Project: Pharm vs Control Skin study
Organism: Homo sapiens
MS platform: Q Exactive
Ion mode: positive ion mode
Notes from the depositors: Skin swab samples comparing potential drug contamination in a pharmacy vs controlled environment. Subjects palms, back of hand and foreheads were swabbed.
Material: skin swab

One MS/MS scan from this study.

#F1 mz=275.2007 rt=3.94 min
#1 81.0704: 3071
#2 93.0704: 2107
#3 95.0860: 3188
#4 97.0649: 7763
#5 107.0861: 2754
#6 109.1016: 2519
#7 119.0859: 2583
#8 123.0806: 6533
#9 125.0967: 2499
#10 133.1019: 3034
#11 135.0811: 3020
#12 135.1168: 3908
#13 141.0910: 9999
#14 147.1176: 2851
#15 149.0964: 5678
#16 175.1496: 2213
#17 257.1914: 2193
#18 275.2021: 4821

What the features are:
F1 (275.2007): Ion formula C18H27O2+; adduct and structure open.
Peak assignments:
m/z 81.0704 C6H9+
m/z 93.0704 C7H9+
m/z 95.0860 C7H11+
m/z 97.0649 C6H9O+
m/z 107.0861 C8H11+
m/z 109.1016 C8H13+
m/z 119.0859 C9H11+
m/z 125.0967 C8H13O+
m/z 133.1019 C10H13+
m/z 135.0811 C9H11O+
m/z 135.1168 C10H15+
m/z 141.0910 C8H13O2+
m/z 147.1176 C11H15+
m/z 149.0964 C10H13O+
m/z 275.2021 precursor
